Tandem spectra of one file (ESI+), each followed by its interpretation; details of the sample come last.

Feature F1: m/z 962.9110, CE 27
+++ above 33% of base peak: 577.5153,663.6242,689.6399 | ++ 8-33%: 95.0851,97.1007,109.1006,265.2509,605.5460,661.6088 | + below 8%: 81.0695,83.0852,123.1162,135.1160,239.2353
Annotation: Level 3: TG 58:1 | C61H116O6 | [M+NH4]+. Only the total of carbons and double bonds is known. Elutes at 16.5 min.
Assigned peaks: 81.0695 C6H9+; 83.0852 C6H11+; 95.0851 C7H11+; 97.1007 C7H13+; 109.1006 C8H13+; 123.1162 C9H15+; 135.1160 C10H15+; 239.2353 C16H31O+; 265.2509 C18H33O+; 577.5153 C37H69O4+; 605.5460 C39H73O4+; 661.6088 C43H81O4+; 663.6242 C43H83O4+; 689.6399 C45H85O4+

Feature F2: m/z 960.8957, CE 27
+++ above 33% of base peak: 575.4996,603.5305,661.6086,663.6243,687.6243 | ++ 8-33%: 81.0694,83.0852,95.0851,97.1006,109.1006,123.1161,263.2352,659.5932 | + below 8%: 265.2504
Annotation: Lipid: TG 58:2 (C61H114O6, [M+NH4]+). Sum composition; the individual chains are not resolved. Elutes at 16.5 min.
Assigned peaks: 81.0694 C6H9+; 83.0852 C6H11+; 95.0851 C7H11+; 97.1006 C7H13+; 109.1006 C8H13+; 123.1161 C9H15+; 263.2352 C18H31O+; 265.2504 C18H33O+; 575.4996 C37H67O4+; 603.5305 C39H71O4+; 659.5932 C43H79O4+; 661.6086 C43H81O4+; 663.6243 C43H83O4+; 687.6243 C45H83O4+

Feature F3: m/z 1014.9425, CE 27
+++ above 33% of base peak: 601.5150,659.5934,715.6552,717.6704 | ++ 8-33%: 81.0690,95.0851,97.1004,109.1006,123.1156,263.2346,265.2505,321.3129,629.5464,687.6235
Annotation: triacylglycerol; TG 62:3; C65H120O6; [M+NH4]+. Elutes at 16.5 min.
Assigned peaks: 81.0690 C6H9+; 95.0851 C7H11+; 97.1004 C7H13+; 109.1006 C8H13+; 123.1156 C9H15+; 263.2346 C18H31O+; 265.2505 C18H33O+; 321.3129 C22H41O+; 601.5150 C39H69O4+; 629.5464 C41H73O4+; 659.5934 C43H79O4+; 687.6235 C45H83O4+; 715.6552 C47H87O4+; 717.6704 C47H89O4+

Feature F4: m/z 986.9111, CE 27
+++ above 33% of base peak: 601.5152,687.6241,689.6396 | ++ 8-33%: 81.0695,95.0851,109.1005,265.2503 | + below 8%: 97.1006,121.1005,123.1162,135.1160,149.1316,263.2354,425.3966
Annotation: Level 3: TG 60:3 | C63H116O6 | [M+NH4]+. Elutes at 16.5 min.
Assigned peaks: 81.0695 C6H9+; 95.0851 C7H11+; 97.1006 C7H13+; 109.1005 C8H13+; 121.1005 C9H13+; 123.1162 C9H15+; 135.1160 C10H15+; 149.1316 C11H17+; 263.2354 C18H31O+; 265.2503 C18H33O+; 425.3966 C27H53O3+; 601.5152 C39H69O4+; 687.6241 C45H83O4+; 689.6396 C45H85O4+

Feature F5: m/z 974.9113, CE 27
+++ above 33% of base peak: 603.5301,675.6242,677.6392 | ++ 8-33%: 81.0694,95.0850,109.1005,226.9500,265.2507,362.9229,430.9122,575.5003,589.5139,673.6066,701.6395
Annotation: Level 3: TG 59:2 | C62H116O6 | [M+NH4]+. Elutes at 16.5 min.
Assigned peaks: 81.0694 C6H9+; 95.0850 C7H11+; 109.1005 C8H13+; 265.2507 C18H33O+; 575.5003 C37H67O4+; 589.5139 C38H69O4+; 603.5301 C39H71O4+; 673.6066 C44H81O4+; 675.6242 C44H83O4+; 677.6392 C44H85O4+; 701.6395 C46H85O4+

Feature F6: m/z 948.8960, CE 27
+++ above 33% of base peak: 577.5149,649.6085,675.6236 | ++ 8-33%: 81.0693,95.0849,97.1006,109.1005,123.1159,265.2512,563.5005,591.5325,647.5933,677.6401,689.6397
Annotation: Level 3: TG 57:1 | C60H114O6 | [M+NH4]+. Elutes at 16.5 min.
Assigned peaks: 81.0693 C6H9+; 95.0849 C7H11+; 97.1006 C7H13+; 109.1005 C8H13+; 123.1159 C9H15+; 265.2512 C18H33O+; 563.5005 C36H67O4+; 577.5149 C37H69O4+; 591.5325 C38H71O4+; 647.5933 C42H79O4+; 649.6085 C42H81O4+; 675.6236 C44H83O4+; 677.6401 C44H85O4+; 689.6397 C45H85O4+

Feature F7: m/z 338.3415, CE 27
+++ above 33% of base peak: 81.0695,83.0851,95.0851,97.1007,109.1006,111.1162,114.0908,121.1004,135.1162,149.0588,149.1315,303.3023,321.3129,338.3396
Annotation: Tentative: FA 22:1 amide (C22H43NO, [M+H]+). Elutes at 16.5 min.
Assigned peaks: 81.0695 C6H9+; 83.0851 C6H11+; 95.0851 C7H11+; 97.1007 C7H13+; 109.1006 C8H13+; 111.1162 C8H15+; 114.0908 C6H12NO+; 121.1004 C9H13+; 135.1162 C10H15+; 149.1315 C11H17+; 303.3023 C22H39+; 321.3129 C22H41O+; 338.3396 precursor

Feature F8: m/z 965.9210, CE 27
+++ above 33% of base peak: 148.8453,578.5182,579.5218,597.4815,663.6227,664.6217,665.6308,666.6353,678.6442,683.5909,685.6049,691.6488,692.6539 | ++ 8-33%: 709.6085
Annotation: Composition C60H121N2O6+; not identified further. Another ion of the same compound would help confirm this. Elutes at 16.5 min.
Assigned peaks: 663.6227 C43H83O4+; 664.6217 C42H82NO4+; 666.6353 C42H84NO4+; 683.5909 C40H79N2O6+; 685.6049 C40H81N2O6+; 691.6488 C45H87O4+; 692.6539 C44H86NO4+

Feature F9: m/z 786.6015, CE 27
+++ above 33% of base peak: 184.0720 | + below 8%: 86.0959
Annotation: Composition C44H85NO8P+; not identified further. Elutes at 16.6 min.
Assigned peaks: 184.0720 C5H15NO4P+

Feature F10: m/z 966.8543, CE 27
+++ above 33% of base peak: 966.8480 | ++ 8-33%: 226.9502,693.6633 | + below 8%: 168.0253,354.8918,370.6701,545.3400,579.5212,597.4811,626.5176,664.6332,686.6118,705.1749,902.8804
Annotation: Not annotated. Elutes at 16.6 min.

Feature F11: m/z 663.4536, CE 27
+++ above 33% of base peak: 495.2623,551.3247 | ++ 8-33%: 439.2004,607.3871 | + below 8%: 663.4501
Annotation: Neutral formula C42H63O4P ([M+H]+); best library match Tris(2,4-di-tert-butylphenyl)phosphate, SMILES CC(C)(C)c1ccc(OP(=O)(Oc2ccc(C(C)(C)C)cc2C(C)(C)C)Oc2ccc(C(C)(C)C)cc2C(C)(C)C)c(C(C)(C)C)c1. Elutes at 16.6 min.
Assigned peaks: 439.2004 C26H32O4P+; 495.2623 C30H40O4P+; 551.3247 C34H48O4P+; 607.3871 C38H56O4P+; 663.4501 precursor

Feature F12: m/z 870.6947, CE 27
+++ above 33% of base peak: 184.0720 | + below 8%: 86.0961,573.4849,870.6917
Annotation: Level 3: PC 42:2 | C50H96NO8P | [M+H]+. Elutes at 16.6 min.
Assigned peaks: 86.0961 C5H12N+; 184.0720 C5H15NO4P+; 870.6917 precursor

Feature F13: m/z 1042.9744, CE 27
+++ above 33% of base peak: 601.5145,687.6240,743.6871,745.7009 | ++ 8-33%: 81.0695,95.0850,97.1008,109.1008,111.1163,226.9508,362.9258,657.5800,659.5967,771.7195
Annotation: Ion C67H128NO6+, likely [M+NH4]+ of C67H124O6; structure open. Elutes at 16.6 min.
Assigned peaks: 81.0695 C6H9+; 95.0850 C7H11+; 97.1008 C7H13+; 109.1008 C8H13+; 111.1163 C8H15+; 601.5145 C39H69O4+; 657.5800 C43H77O4+; 659.5967 C43H79O4+; 687.6240 C45H83O4+; 743.6871 C49H91O4+; 745.7009 C49H93O4+; 771.7195 C51H95O4+

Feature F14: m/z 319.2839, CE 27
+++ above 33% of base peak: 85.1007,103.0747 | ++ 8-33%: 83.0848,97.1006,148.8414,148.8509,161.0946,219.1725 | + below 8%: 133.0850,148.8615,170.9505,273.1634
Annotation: Ion C18H39O4+, likely [M+H]+ of C18H38O4; structure open. Elutes at 16.6 min.
Assigned peaks: 83.0848 C6H11+; 85.1007 C6H13+; 97.1006 C7H13+; 103.0747 C5H11O2+
Structure candidates for C18H38O4 [M+H]+, most likely first: 1-[2-[2-(2-methoxyethoxy)ethoxy]ethoxy]undecane, CCCCCCCCCCCOCCOCCOCCOC (0.11); none of these (0.89)

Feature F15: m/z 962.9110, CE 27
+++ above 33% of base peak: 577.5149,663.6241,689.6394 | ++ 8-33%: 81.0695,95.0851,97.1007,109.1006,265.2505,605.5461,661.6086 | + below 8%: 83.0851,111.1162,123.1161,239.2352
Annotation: Lipid: TG 58:1 (C61H116O6, [M+NH4]+). Elutes at 16.6 min.
Assigned peaks: 81.0695 C6H9+; 83.0851 C6H11+; 95.0851 C7H11+; 97.1007 C7H13+; 109.1006 C8H13+; 111.1162 C8H15+; 123.1161 C9H15+; 239.2352 C16H31O+; 265.2505 C18H33O+; 577.5149 C37H69O4+; 605.5461 C39H73O4+; 661.6086 C43H81O4+; 663.6241 C43H83O4+; 689.6394 C45H85O4+

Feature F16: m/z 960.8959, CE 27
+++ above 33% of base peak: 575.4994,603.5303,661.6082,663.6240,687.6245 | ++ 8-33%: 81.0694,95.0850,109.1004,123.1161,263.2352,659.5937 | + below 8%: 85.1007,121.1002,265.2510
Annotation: Level 3: TG 58:2 | C61H114O6 | [M+NH4]+. Elutes at 16.6 min.
Assigned peaks: 81.0694 C6H9+; 85.1007 C6H13+; 95.0850 C7H11+; 109.1004 C8H13+; 121.1002 C9H13+; 123.1161 C9H15+; 263.2352 C18H31O+; 265.2510 C18H33O+; 575.4994 C37H67O4+; 603.5303 C39H71O4+; 659.5937 C43H79O4+; 661.6082 C43H81O4+; 663.6240 C43H83O4+; 687.6245 C45H83O4+

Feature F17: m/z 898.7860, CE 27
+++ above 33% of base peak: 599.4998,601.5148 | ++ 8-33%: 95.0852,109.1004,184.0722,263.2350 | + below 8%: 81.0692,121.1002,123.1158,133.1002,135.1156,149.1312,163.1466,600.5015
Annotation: Ion C57H104NO6+, likely [M+NH4]+ of C57H100O6; structure open. Elutes at 16.6 min.
Assigned peaks: 81.0692 C6H9+; 95.0852 C7H11+; 109.1004 C8H13+; 121.1002 C9H13+; 123.1158 C9H15+; 133.1002 C10H13+; 135.1156 C10H15+; 149.1312 C11H17+; 163.1466 C12H19+; 263.2350 C18H31O+; 599.4998 C39H67O4+; 601.5148 C39H69O4+

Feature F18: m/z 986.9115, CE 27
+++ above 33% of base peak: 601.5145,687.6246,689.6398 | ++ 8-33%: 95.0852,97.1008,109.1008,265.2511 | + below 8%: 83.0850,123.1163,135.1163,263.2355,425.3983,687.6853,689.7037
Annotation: Level 3: TG 60:3 | C63H116O6 | [M+NH4]+. Elutes at 16.6 min.
Assigned peaks: 83.0850 C6H11+; 95.0852 C7H11+; 97.1008 C7H13+; 109.1008 C8H13+; 123.1163 C9H15+; 135.1163 C10H15+; 263.2355 C18H31O+; 265.2511 C18H33O+; 425.3983 C27H53O3+; 601.5145 C39H69O4+; 687.6246 C45H83O4+; 689.6398 C45H85O4+

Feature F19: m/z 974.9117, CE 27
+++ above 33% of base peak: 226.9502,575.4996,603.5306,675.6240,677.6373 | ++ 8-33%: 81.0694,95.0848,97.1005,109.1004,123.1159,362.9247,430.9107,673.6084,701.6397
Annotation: Level 3: TG 59:2 | C62H116O6 | [M+NH4]+. Elutes at 16.6 min.
Assigned peaks: 81.0694 C6H9+; 95.0848 C7H11+; 97.1005 C7H13+; 109.1004 C8H13+; 123.1159 C9H15+; 575.4996 C37H67O4+; 603.5306 C39H71O4+; 673.6084 C44H81O4+; 675.6240 C44H83O4+; 677.6373 C44H85O4+; 701.6397 C46H85O4+

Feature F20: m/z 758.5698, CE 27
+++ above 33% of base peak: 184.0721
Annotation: PC 34:2, C42H80NO8P, [M+H]+; phosphatidylcholine by its class-specific fragments. Sum composition; the individual chains are not resolved. Elutes at 16.6 min.
Assigned peaks: 184.0721 C5H15NO4P+

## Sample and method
Source: Helicoverpa armigera
Mass spectrometer: Thermo Fusion Tribrid Orbitrap
This injection: method: positive mode; medium: artificial diet; material: whole larvae; time: mid response (12-24 h); treatment: artificial diet (control); chromatography: Reversed phase; ACQUITY UPLC HSS T3 (100 x 2.1mm,1.8um)
Dataset: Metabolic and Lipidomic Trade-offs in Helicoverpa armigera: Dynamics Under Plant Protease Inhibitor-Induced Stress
